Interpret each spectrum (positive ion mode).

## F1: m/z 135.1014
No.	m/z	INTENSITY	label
1	59.049	7	C3H7O+ (loss of C3H8O2)
2	73.065	100	C4H9O+ (loss of C2H6O2)
3	74.068	5
4	89.059	21	C4H9O2+ (loss of C2H6O)
Result: The ion is C6H15O3+. Class: Organooxygen compounds. Confidence 1.00. Observed at 130 s.

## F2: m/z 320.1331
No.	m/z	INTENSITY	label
1	69.033	6	C4H5O+
2	85.028	31	C4H5O2+
3	97.028	14	C5H5O2+
4	109.028	100	C6H5O2+
5	127.039	16	C6H7O3+
6	141.054	74	C7H9O3+
7	153.018	29	C7H5O4+
8	157.012	5	C6H5O5+
9	157.050	6	C7H9O4+
10	177.054	5	C10H9O3+
Result: The ion is C13H22NO8+. Class: Organooxygen compounds. Confidence 1.00. Observed at 130 s.

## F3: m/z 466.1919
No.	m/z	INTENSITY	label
1	57.034	8	C3H5O+
2	69.033	18	C4H5O+
3	71.049	77	C4H7O+
4	83.049	7	C5H7O+
5	85.028	100	C4H5O2+
6	97.028	8	C5H5O2+
7	129.055	35	C6H9O3+
8	137.059	85	C8H9O2+
9	153.018	20	C7H5O4+
10	171.064	7	C8H11O4+
Result: Likely formula C19H28O12 ([M+NH4]+, ion C19H32NO12+). Class: Organooxygen compounds. Confidence 0.96. Observed at 131 s.
Possible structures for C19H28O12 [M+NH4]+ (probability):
COc1cc(O)ccc1OC1OC(COC2OC(C)C(O)C(O)C2O)C(O)C(O)C1O 0.07
COc1cc(OC2OC(COC3OC(C)C(O)C(O)C3O)C(O)C(O)C2O)ccc1O 0.04
something else 0.89

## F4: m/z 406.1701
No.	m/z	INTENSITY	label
1	85.028	15	C4H5O2+
2	133.029	17	C8H5O2+
3	149.060	14	C9H9O2+
4	165.054	30	C9H9O3+
5	167.070	26	C9H11O3+
6	169.049	10	C8H9O4+
7	177.054	100	C10H9O3+
8	191.071	10	C11H11O3+
9	197.081	32	C10H13O4+
10	209.081	48	C11H13O4+
Result: The ion is C17H28NO10+. Confidence 1.00. Observed at 132 s.

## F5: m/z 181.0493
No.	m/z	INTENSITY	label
1	105.033	52	C7H5O+ (loss of C2H4O3)
2	111.968	54
3	121.028	41	C7H5O2+ (loss of C2H4O2)
4	135.044	23	C8H7O2+ (loss of CH2O2)
5	137.060	59	C8H9O2+ (loss of CO2)
6	139.039	29	C7H7O3+ (loss of C2H2O)
7	139.050	35
8	149.023	44	C8H5O3+ (loss of CH4O)
9	153.054	89	C8H9O3+ (loss of CO)
10	181.050	100	precursor
Result: The ion is C9H9O4+. May be an in-source fragment. Confidence 1.00. Observed at 132 s.

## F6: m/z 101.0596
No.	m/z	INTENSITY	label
1	55.055	100	C4H7+ (loss of CH2O2)
2	56.965	29
3	59.049	38	C3H7O+ (loss of C2H2O)
4	61.040	13
5	70.013	16
6	74.096	16
7	83.049	70	C5H7O+ (loss of H2O)
8	83.085	13
9	85.028	17	C4H5O2+ (loss of CH4)
10	101.060	56	precursor
Result: Likely formula C5H8O2 ([M+H]+, ion C5H9O2+). Confidence 0.97. Observed at 133 s.
Possible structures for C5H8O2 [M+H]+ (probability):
Acetylacetone, CC(=O)CC(C)=O 0.35
4-Oxopentanal, CC(=O)CCC=O 0.10
Glutaraldehyde, O=CCCCC=O 0.09
something else 0.46

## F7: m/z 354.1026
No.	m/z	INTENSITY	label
1	69.033	14	C4H5O+
2	73.046	11
3	85.028	27	C4H5O2+
4	97.028	63	C5H5O2+
5	113.023	39	C5H5O3+
6	125.023	14	C6H5O3+
7	143.034	11	C6H7O4+
8	155.034	12	C7H7O4+
9	169.013	100	C7H5O5+
10	283.045	14	C12H11O8+ (loss of H9NO3)
Result: The ion is C12H20NO11+. Confidence 0.94. Observed at 134 s.

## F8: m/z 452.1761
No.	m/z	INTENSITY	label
1	57.034	11	C3H5O+
2	69.033	33	C4H5O+
3	73.028	36	C3H5O2+
4	85.028	39	C4H5O2+
5	97.028	61	C5H5O2+
6	109.028	56	C6H5O2+
7	115.039	25	C5H7O3+
8	127.039	14	C6H7O3+
9	141.054	100	C7H9O3+
10	153.018	26	C7H5O4+
Result: Likely formula C18H26O12 ([M+NH4]+, ion C18H30NO12+). Class: Organooxygen compounds. Confidence 0.96. Observed at 134 s.
Possible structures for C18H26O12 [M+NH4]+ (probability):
COc1cc(OC2OC(COC3OCC(O)C(O)C3O)C(O)C(O)C2O)ccc1O 0.30
Capparoside a, COc1cc(O)ccc1OC1OC(COC2OCC(O)C(O)C2O)C(O)C(O)C1O 0.11
something else 0.59

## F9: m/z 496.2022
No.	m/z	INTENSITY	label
1	69.033	17	C4H5O+
2	71.049	42	C4H7O+
3	85.028	73	C4H5O2+
4	97.028	10	C5H5O2+
5	127.039	10	C6H7O3+
6	129.055	18	C6H9O3+
7	139.039	30	C7H7O3+
8	153.018	100	C7H5O4+
9	167.070	20	C9H11O3+
10	171.065	55	C8H11O4+
Result: Likely formula C20H30O13 ([M+NH4]+, ion C20H34NO13+). Class: Organooxygen compounds. Confidence 0.99. Observed at 134 s.
Possible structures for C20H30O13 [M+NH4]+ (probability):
COc1cc(O)cc(OC)c1OC1OC(COC2OC(C)C(O)C(O)C2O)C(O)C(O)C1O 0.08
COc1cc(OC2OC(COC3OC(C)C(O)C(O)C3O)C(O)C(O)C2O)cc(OC)c1O (in silico) 0.04
COc1cc(OC2OC(COC3OC(C)C(O)C(O)C3O)C(O)C(O)C2O)cc(O)c1OC 0.04
something else 0.84

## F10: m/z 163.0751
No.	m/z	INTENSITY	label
1	55.054	22	C4H7+
2	57.070	27
3	84.959	25
4	85.028	34	C4H5O2+ (loss of C6H6)
5	89.060	47
6	105.033	95	C7H5O+ (loss of C3H6O)
7	121.065	45	C8H9O+ (loss of C2H2O)
8	131.049	45	C9H7O+ (loss of CH4O)
9	145.065	100	C10H9O+ (loss of H2O)
10	163.075	95	precursor
Result: The ion is C10H11O2+. May be an in-source fragment. Confidence 1.00. Observed at 135 s.

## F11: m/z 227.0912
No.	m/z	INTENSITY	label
1	113.964	11
2	121.065	18	C8H9O+
3	131.049	10	C9H7O+ (loss of C2H8O4)
4	137.060	11	C8H9O2+ (loss of C3H6O3)
5	149.060	32	C9H9O2+ (loss of C2H6O3)
6	153.018	9	C7H5O4+ (loss of C4H10O)
7	159.044	11	C10H7O2+ (loss of CH8O3)
8	167.070	100	C9H11O3+ (loss of C2H4O2)
9	177.054	49	C10H9O3+ (loss of CH6O2)
10	181.050	10	C9H9O4+ (loss of C2H6O)
Result: Likely formula C11H14O5 ([M+H]+, ion C11H15O5+). Confidence 0.96. Observed at 136 s.

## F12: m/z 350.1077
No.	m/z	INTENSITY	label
1	97.028	5	C5H5O2+
2	99.044	5	C5H7O2+
3	109.028	4	C6H5O2+
4	127.039	8	C6H7O3+
5	139.039	10	C7H7O3+
6	153.018	100	C7H5O4+
7	154.022	4
8	171.029	5	C7H7O5+
9	171.065	11	C8H11O4+
Result: The ion is C13H20NO10+. Class: Benzene and substituted derivatives. Confidence 0.99. Observed at 138 s.

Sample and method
The study covers: Bacteria, Fungi
Acquired on: Q Exactive Plus
Preparation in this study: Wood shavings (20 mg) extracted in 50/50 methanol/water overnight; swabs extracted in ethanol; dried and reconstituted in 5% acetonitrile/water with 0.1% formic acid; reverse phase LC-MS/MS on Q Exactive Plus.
Extract: 50% methanol soak
Method: reverse phase LC-MS/MS, Q Exactive Plus
Material: wood shavings extract
Study: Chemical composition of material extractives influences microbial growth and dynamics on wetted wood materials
Keywords: metabolomics, built environment, wood
